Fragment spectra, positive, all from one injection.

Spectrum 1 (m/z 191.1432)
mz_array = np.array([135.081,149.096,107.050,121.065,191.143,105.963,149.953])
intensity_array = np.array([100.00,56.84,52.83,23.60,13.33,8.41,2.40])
Composition C13H19O+; not identified further. Eluted at 466 s.
Assigned peaks: m/z 107.050 C7H7O+ (loss of C6H12); m/z 121.065 C8H9O+ (loss of C5H10); m/z 135.081 C9H11O+ (loss of C4H8); m/z 149.096 C10H13O+ (loss of C3H6); m/z 191.143 precursor

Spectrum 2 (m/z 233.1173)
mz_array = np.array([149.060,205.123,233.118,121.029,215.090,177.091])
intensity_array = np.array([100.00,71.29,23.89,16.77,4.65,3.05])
Composition C14H17O3+; not identified further. Class: Organooxygen compounds. Eluted at 400 s.
Assigned peaks: m/z 121.029 C7H5O2+; m/z 149.060 C9H9O2+ (loss of C5H8O); m/z 205.123 C13H17O2+ (loss of CO); m/z 233.118 precursor

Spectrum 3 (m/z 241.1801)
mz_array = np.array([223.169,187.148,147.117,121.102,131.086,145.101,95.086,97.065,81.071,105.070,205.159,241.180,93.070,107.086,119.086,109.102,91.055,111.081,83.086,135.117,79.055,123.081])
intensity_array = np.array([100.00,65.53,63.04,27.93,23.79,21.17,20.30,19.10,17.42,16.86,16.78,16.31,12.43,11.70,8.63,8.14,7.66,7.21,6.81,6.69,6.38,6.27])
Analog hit: FA 18:2;O | [M+H]+ | delta -56.0626 | -C4H8. So [M+H]+ of C14H24O3. Reads as C4H8 fewer (shorter chain). The scaffold is a hypothesis. Eluted at 450 s.
Assigned peaks: m/z 79.055 C6H7+; m/z 81.071 C6H9+; m/z 83.086 C6H11+; m/z 91.055 C7H7+; m/z 93.070 C7H9+; m/z 95.086 C7H11+; m/z 97.065 C6H9O+; m/z 105.070 C8H9+; m/z 107.086 C8H11+; m/z 109.102 C8H13+; m/z 111.081 C7H11O+; m/z 119.086 C9H11+; m/z 121.102 C9H13+; m/z 123.081 C8H11O+; m/z 131.086 C10H11+; m/z 135.117 C10H15+; m/z 145.101 C11H13+ (loss of C3H12O3); m/z 147.117 C11H15+ (loss of C3H10O3); m/z 187.148 C14H19+ (loss of 3 H2O); m/z 205.159 C14H21O+ (loss of 2 H2O); m/z 223.169 C14H23O2+ (loss of H2O); m/z 241.180 precursor

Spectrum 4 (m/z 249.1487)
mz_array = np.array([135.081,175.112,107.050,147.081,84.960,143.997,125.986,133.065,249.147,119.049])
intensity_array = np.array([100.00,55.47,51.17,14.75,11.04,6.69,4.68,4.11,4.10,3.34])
Composition C15H21O3+; not identified further. Eluted at 427 s.
Assigned peaks: m/z 107.050 C7H7O+; m/z 133.065 C9H9O+; m/z 135.081 C9H11O+; m/z 147.081 C10H11O+; m/z 175.112 C12H15O+ (loss of C3H6O2); m/z 249.147 precursor

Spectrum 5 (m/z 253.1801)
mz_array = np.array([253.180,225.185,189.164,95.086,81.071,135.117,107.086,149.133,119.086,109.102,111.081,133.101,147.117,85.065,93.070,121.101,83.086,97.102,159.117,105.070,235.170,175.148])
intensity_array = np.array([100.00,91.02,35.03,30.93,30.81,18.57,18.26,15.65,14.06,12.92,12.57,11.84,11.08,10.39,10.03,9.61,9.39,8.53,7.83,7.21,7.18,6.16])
Composition C15H25O3+; not identified further. Eluted at 427 s.
Assigned peaks: m/z 81.071 C6H9+; m/z 83.086 C6H11+; m/z 85.065 C5H9O+; m/z 93.070 C7H9+; m/z 95.086 C7H11+; m/z 97.102 C7H13+; m/z 105.070 C8H9+; m/z 107.086 C8H11+; m/z 109.102 C8H13+; m/z 111.081 C7H11O+; m/z 119.086 C9H11+; m/z 121.101 C9H13+; m/z 133.101 C10H13+; m/z 135.117 C10H15+; m/z 147.117 C11H15+; m/z 149.133 C11H17+; m/z 159.117 C12H15+ (loss of C3H10O3); m/z 175.148 C13H19+ (loss of C2H6O3); m/z 189.164 C14H21+ (loss of CH2O2 + H2O); m/z 225.185 C14H25O2+ (loss of CO); m/z 235.170 C15H23O2+ (loss of H2O); m/z 253.180 precursor

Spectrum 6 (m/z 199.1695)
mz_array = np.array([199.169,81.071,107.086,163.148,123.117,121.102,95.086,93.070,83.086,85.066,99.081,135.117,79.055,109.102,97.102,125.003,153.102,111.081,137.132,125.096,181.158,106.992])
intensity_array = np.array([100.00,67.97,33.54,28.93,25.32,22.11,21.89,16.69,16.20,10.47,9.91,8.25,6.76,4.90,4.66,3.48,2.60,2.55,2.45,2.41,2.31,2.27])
Composition C12H23O2+; not identified further. Eluted at 425 s.
Assigned peaks: m/z 79.055 C6H7+; m/z 81.071 C6H9+; m/z 83.086 C6H11+; m/z 85.066 C5H9O+; m/z 93.070 C7H9+; m/z 95.086 C7H11+; m/z 97.102 C7H13+; m/z 99.081 C6H11O+; m/z 107.086 C8H11+ (loss of C4H12O2); m/z 109.102 C8H13+ (loss of C4H10O2); m/z 121.102 C9H13+ (loss of C3H10O2); m/z 123.117 C9H15+ (loss of C3H8O2); m/z 135.117 C10H15+ (loss of C2H8O2); m/z 163.148 C12H19+ (loss of 2 H2O); m/z 199.169 precursor

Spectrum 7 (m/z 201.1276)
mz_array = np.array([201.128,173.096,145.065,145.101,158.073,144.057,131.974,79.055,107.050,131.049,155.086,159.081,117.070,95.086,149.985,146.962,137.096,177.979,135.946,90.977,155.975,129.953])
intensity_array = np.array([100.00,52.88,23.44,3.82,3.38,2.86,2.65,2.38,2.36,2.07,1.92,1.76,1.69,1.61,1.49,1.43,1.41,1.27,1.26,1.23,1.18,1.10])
Composition C14H17O+; not identified further. Eluted at 456 s.
Candidates for C14H18O2 [M+H-H2O]+, with the chance of each: 0.09 3-(4-ethoxyphenyl)cyclohex-2-en-1-ol, CCOc1ccc(C2=CC(O)CCC2)cc1; 0.05 cyclopenten-1-yl-(4-ethoxyphenyl)methanol, CCOc1ccc(C(O)C2=CCCC2)cc1; 0.03 6-(4-ethoxyphenyl)bicyclo[3.1.0]hexan-6-ol, CCOc1ccc(C2(O)C3CCCC32)cc1; 0.03 1-(4-ethoxyphenyl)cyclohex-2-en-1-ol, CCOc1ccc(C2(O)C=CCCC2)cc1; 0.80 none of these
Assigned peaks: m/z 79.055 C6H7+; m/z 107.050 C7H7O+ (loss of C7H10); m/z 145.065 C10H9O+ (loss of C4H8); m/z 145.101 C11H13+ (loss of C3H4O); m/z 173.096 C12H13O+ (loss of C2H4); m/z 201.128 precursor

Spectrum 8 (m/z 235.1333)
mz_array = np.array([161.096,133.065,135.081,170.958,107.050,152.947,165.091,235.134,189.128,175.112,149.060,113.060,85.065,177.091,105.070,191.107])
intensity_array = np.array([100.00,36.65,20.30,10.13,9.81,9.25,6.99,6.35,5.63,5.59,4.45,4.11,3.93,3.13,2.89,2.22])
Composition C14H19O3+; not identified further. Eluted at 446 s.
Assigned peaks: m/z 107.050 C7H7O+; m/z 113.060 C6H9O2+; m/z 133.065 C9H9O+; m/z 135.081 C9H11O+; m/z 149.060 C9H9O2+ (loss of C5H10O); m/z 161.096 C11H13O+ (loss of C3H6O2); m/z 165.091 C10H13O2+ (loss of C4H6O); m/z 175.112 C12H15O+ (loss of C2H4O2); m/z 189.128 C13H17O+ (loss of CH2O2); m/z 235.134 precursor

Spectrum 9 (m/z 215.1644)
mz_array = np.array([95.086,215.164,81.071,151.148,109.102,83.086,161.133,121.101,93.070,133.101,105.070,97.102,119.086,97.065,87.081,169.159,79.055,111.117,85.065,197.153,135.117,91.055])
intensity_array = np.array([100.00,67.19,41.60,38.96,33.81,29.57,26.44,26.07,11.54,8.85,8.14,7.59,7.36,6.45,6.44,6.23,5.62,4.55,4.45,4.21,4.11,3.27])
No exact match. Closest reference: 3-Hydroxydecanoic acid, CCCCCCCC(O)CC(=O)O ([M+H]+ 189.1485), shifted by +26.0157 (+C2H2). So [M+H]+ of C12H22O3. Treat the relationship as a lead only. Eluted at 411 s.
Assigned peaks: m/z 79.055 C6H7+; m/z 81.071 C6H9+; m/z 83.086 C6H11+; m/z 85.065 C5H9O+; m/z 87.081 C5H11O+; m/z 91.055 C7H7+; m/z 93.070 C7H9+; m/z 95.086 C7H11+; m/z 97.065 C6H9O+; m/z 97.102 C7H13+; m/z 105.070 C8H9+; m/z 109.102 C8H13+; m/z 111.117 C8H15+; m/z 119.086 C9H11+ (loss of C3H12O3); m/z 121.101 C9H13+ (loss of C3H10O3); m/z 133.101 C10H13+ (loss of C2H10O3); m/z 135.117 C10H15+ (loss of C2H8O3); m/z 161.133 C12H17+ (loss of 3 H2O); m/z 215.164 precursor

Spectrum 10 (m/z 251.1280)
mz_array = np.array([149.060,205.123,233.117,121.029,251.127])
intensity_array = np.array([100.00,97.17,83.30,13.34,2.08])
Ion C14H19O4+, likely [M+H]+ of C14H18O4; structure open. Class: Organooxygen compounds. Eluted at 400 s.
Candidates for C14H18O4 [M+H]+, with the chance of each: 0.22 5-(4-ethoxyphenyl)-3-methyl-5-oxopentanoic acid, CCOc1ccc(C(=O)CC(C)CC(=O)O)cc1; 0.17 6-(4-ethoxyphenyl)-6-oxohexanoic acid, CCOc1ccc(C(=O)CCCCC(=O)O)cc1; 0.61 none of these
Assigned peaks: m/z 121.029 C7H5O2+; m/z 149.060 C9H9O2+; m/z 205.123 C13H17O2+ (loss of CH2O2); m/z 233.117 C14H17O3+ (loss of H2O); m/z 251.127 precursor

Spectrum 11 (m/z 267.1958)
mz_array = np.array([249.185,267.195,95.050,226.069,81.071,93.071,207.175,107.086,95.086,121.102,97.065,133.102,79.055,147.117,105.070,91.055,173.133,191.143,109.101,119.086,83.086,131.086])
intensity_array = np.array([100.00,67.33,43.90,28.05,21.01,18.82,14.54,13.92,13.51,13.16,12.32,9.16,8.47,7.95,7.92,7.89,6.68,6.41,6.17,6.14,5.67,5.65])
Composition C16H27O3+; not identified further. Eluted at 457 s.
Assigned peaks: m/z 79.055 C6H7+; m/z 81.071 C6H9+; m/z 83.086 C6H11+; m/z 91.055 C7H7+; m/z 93.071 C7H9+; m/z 95.050 C6H7O+; m/z 95.086 C7H11+; m/z 97.065 C6H9O+; m/z 105.070 C8H9+; m/z 107.086 C8H11+; m/z 109.101 C8H13+; m/z 119.086 C9H11+; m/z 121.102 C9H13+; m/z 131.086 C10H11+; m/z 133.102 C10H13+; m/z 147.117 C11H15+; m/z 173.133 C13H17+ (loss of C3H10O3); m/z 191.143 C13H19O+ (loss of C3H8O2); m/z 207.175 C14H23O+ (loss of C2H4O2); m/z 249.185 C16H25O2+ (loss of H2O); m/z 267.195 precursor

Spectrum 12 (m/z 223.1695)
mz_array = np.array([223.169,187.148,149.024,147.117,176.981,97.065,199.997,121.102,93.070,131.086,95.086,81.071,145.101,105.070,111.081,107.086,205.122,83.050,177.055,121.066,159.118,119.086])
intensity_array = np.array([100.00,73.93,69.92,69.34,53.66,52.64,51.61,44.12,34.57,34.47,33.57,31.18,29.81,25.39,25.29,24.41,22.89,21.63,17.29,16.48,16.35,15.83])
Composition C14H23O2+; not identified further. Eluted at 450 s.
Assigned peaks: m/z 81.071 C6H9+; m/z 83.050 C5H7O+; m/z 93.070 C7H9+; m/z 95.086 C7H11+; m/z 97.065 C6H9O+; m/z 105.070 C8H9+; m/z 107.086 C8H11+; m/z 111.081 C7H11O+; m/z 119.086 C9H11+; m/z 121.066 C8H9O+; m/z 121.102 C9H13+; m/z 145.101 C11H13+ (loss of C3H10O2); m/z 147.117 C11H15+ (loss of C3H8O2); m/z 159.118 C12H15+ (loss of C2H8O2); m/z 187.148 C14H19+ (loss of 2 H2O); m/z 223.169 precursor

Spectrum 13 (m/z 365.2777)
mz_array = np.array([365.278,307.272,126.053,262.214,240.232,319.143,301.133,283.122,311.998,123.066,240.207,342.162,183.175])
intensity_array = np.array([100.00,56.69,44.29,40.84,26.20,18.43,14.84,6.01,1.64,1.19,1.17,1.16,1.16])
[M+Na]+ of C19H38N2O3: Lauramidopropyl betaine, CCCCCCCCCCCC(=O)NCCC[N+](C)(C)CC(=O)[O-], or an isomer much like it. Class: Carboxylic acids and derivatives. Eluted at 435 s.
Candidates for C19H38N2O3 [M+Na]+, with the chance of each: 0.92 Lauramidopropyl betaine, CCCCCCCCCCCC(=O)NCCC[N+](C)(C)CC(=O)[O-]; 0.08 none of these
Assigned peaks: m/z 126.053 C4H9NNaO2+; m/z 240.232 C15H30NO+; m/z 262.214 C15H29NNaO+; m/z 307.272 C17H36N2NaO+ (loss of C2H2O2); m/z 365.278 precursor

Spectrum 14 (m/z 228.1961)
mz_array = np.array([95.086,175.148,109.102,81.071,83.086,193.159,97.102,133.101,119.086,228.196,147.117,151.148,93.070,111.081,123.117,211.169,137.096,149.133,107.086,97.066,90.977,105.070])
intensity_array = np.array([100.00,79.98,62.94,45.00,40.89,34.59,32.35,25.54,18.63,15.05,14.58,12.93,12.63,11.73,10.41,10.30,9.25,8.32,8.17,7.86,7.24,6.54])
Composition C13H26NO2+; not identified further. Class: Fatty Acyls. Eluted at 407 s.
Assigned peaks: m/z 81.071 C6H9+; m/z 83.086 C6H11+; m/z 93.070 C7H9+; m/z 95.086 C7H11+; m/z 97.066 C6H9O+; m/z 97.102 C7H13+; m/z 105.070 C8H9+; m/z 107.086 C8H11+; m/z 109.102 C8H13+; m/z 111.081 C7H11O+; m/z 119.086 C9H11+; m/z 123.117 C9H15+; m/z 133.101 C10H13+ (loss of C3H13NO2); m/z 147.117 C11H15+ (loss of C2H11NO2); m/z 149.133 C11H17+ (loss of C2H9NO2); m/z 151.148 C11H19+ (loss of C2H7NO2); m/z 175.148 C13H19+ (loss of 2 H2O + NH3); m/z 193.159 C13H21O+ (loss of H2O + NH3); m/z 211.169 C13H23O2+ (loss of NH3); m/z 228.196 precursor

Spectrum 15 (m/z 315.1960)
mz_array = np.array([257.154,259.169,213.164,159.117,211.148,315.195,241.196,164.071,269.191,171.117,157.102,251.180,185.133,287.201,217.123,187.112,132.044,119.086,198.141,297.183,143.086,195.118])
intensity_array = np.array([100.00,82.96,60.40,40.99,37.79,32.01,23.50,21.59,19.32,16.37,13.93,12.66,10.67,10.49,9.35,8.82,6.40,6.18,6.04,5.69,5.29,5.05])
Composition C20H27O3+; not identified further. Eluted at 441 s.
Assigned peaks: m/z 119.086 C9H11+; m/z 143.086 C11H11+; m/z 157.102 C12H13+; m/z 159.117 C12H15+; m/z 171.117 C13H15+; m/z 185.133 C14H17+; m/z 187.112 C13H15O+; m/z 195.118 C15H15+; m/z 211.148 C16H19+; m/z 213.164 C16H21+; m/z 217.123 C14H17O2+ (loss of C6H10O); m/z 241.196 C18H25+ (loss of C2H2O3); m/z 251.180 C19H23+ (loss of CH2O2 + H2O); m/z 257.154 C17H21O2+ (loss of C3H6O); m/z 259.169 C17H23O2+ (loss of C3H4O); m/z 269.191 C19H25O+ (loss of CH2O2); m/z 287.201 C19H27O2+ (loss of CO); m/z 315.195 precursor

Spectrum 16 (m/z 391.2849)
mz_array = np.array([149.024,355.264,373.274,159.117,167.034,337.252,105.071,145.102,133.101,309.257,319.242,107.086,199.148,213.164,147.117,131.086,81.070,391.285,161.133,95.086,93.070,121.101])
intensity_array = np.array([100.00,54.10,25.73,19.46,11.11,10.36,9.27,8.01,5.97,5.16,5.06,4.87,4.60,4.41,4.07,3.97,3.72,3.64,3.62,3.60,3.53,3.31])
Composition C24H39O4+; not identified further. Class: Steroids and steroid derivatives. Eluted at 412 s.
Assigned peaks: m/z 105.071 C8H9+; m/z 107.086 C8H11+; m/z 133.101 C10H13+; m/z 145.102 C11H13+; m/z 147.117 C11H15+; m/z 149.024 C8H5O3+; m/z 159.117 C12H15+; m/z 167.034 C8H7O4+; m/z 199.148 C15H19+; m/z 213.164 C16H21+; m/z 319.242 C24H31+ (loss of H8O4); m/z 355.264 C24H35O2+ (loss of 2 H2O); m/z 373.274 C24H37O3+ (loss of H2O); m/z 391.285 precursor

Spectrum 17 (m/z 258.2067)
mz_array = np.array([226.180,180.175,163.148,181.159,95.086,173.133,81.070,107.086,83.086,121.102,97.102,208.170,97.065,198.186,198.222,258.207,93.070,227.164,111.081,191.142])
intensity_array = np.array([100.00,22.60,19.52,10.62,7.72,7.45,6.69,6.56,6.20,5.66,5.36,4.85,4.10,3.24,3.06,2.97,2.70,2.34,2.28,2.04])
Composition C14H28NO3+; not identified further. Class: Fatty Acyls. Eluted at 456 s.
Assigned peaks: m/z 81.070 C6H9+; m/z 83.086 C6H11+; m/z 95.086 C7H11+; m/z 97.065 C6H9O+; m/z 97.102 C7H13+; m/z 107.086 C8H11+; m/z 121.102 C9H13+; m/z 163.148 C12H19+ (loss of C2H9NO3); m/z 173.133 C13H17+ (loss of CH11NO3); m/z 180.175 C12H22N+ (loss of C2H6O3); m/z 181.159 C12H21O+ (loss of C2H7NO2); m/z 208.170 C13H22NO+ (loss of CH6O2); m/z 226.180 C13H24NO2+ (loss of CH4O); m/z 258.207 precursor

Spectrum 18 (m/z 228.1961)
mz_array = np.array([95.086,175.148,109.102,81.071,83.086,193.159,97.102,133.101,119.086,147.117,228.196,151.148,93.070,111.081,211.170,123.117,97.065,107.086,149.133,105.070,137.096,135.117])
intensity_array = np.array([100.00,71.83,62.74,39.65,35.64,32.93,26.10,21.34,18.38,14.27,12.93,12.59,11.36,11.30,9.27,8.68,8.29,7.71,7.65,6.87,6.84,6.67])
Composition C13H26NO2+; not identified further. Class: Fatty Acyls. Eluted at 466 s.
Assigned peaks: m/z 81.071 C6H9+; m/z 83.086 C6H11+; m/z 93.070 C7H9+; m/z 95.086 C7H11+; m/z 97.065 C6H9O+; m/z 97.102 C7H13+; m/z 105.070 C8H9+; m/z 107.086 C8H11+; m/z 109.102 C8H13+; m/z 111.081 C7H11O+; m/z 119.086 C9H11+; m/z 123.117 C9H15+; m/z 133.101 C10H13+ (loss of C3H13NO2); m/z 135.117 C10H15+ (loss of C3H11NO2); m/z 147.117 C11H15+ (loss of C2H11NO2); m/z 149.133 C11H17+ (loss of C2H9NO2); m/z 151.148 C11H19+ (loss of C2H7NO2); m/z 175.148 C13H19+ (loss of 2 H2O + NH3); m/z 193.159 C13H21O+ (loss of H2O + NH3); m/z 211.170 C13H23O2+ (loss of NH3); m/z 228.196 precursor

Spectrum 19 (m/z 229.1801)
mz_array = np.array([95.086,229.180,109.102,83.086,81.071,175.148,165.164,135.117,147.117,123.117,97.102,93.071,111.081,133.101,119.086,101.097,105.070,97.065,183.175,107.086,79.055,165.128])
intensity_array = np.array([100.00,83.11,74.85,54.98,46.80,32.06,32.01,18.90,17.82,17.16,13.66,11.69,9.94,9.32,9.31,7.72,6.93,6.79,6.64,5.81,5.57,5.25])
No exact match. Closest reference: Brassylic acid, O=C(O)CCCCCCCCCCCC(=O)O ([M+H-H2O]+ 227.1642), shifted by +2.0157 (+H2). Ion formula C13H25O3+. Likely change: two more hydrogens (a reduced form). The formula is firmer than the structure. Eluted at 453 s.
Assigned peaks: m/z 79.055 C6H7+; m/z 81.071 C6H9+; m/z 83.086 C6H11+; m/z 93.071 C7H9+; m/z 95.086 C7H11+; m/z 97.065 C6H9O+; m/z 97.102 C7H13+; m/z 101.097 C6H13O+; m/z 105.070 C8H9+; m/z 107.086 C8H11+; m/z 109.102 C8H13+; m/z 111.081 C7H11O+; m/z 119.086 C9H11+; m/z 123.117 C9H15+; m/z 133.101 C10H13+ (loss of C3H12O3); m/z 135.117 C10H15+ (loss of C3H10O3); m/z 147.117 C11H15+ (loss of C2H10O3); m/z 165.164 C12H21+ (loss of CH2O2 + H2O); m/z 175.148 C13H19+ (loss of 3 H2O); m/z 183.175 C12H23O+ (loss of CH2O2); m/z 229.180 precursor

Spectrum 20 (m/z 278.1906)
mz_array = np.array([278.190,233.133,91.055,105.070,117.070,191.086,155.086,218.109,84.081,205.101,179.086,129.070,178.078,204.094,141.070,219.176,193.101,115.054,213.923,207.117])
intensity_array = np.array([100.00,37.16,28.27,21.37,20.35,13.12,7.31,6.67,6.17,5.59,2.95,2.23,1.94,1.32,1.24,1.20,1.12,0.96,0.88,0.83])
Neutral formula C20H23N ([M+H]+); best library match Amitriptyline, SMILES CN(C)CCC=C1c2ccccc2CCc2ccccc21. Eluted at 397 s.
Assigned peaks: m/z 84.081 C5H10N+; m/z 91.055 C7H7+ benzyl/tropylium; m/z 105.070 C8H9+; m/z 115.054 C9H7+; m/z 117.070 C9H9+; m/z 129.070 C10H9+; m/z 141.070 C11H9+; m/z 155.086 C12H11+; m/z 179.086 C14H11+ (loss of C6H13N); m/z 191.086 C15H11+ (loss of C5H13N); m/z 193.101 C15H13+ (loss of C5H11N); m/z 205.101 C16H13+ (loss of C4H11N); m/z 207.117 C16H15+ (loss of C4H9N); m/z 218.109 C17H14+•; m/z 233.133 C18H17+ (loss of C2H7N); m/z 278.190 precursor

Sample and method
Organism: Mus musculus
Mass spectrometer: Q Exactive
Preparation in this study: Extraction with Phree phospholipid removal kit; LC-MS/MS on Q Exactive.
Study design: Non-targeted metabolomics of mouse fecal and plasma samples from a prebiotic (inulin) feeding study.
Material: plasma
Treatment: inulin prebiotic
Extract: Phree phospholipid removal kit
Dataset: Plasma and Fecal Samples
Repository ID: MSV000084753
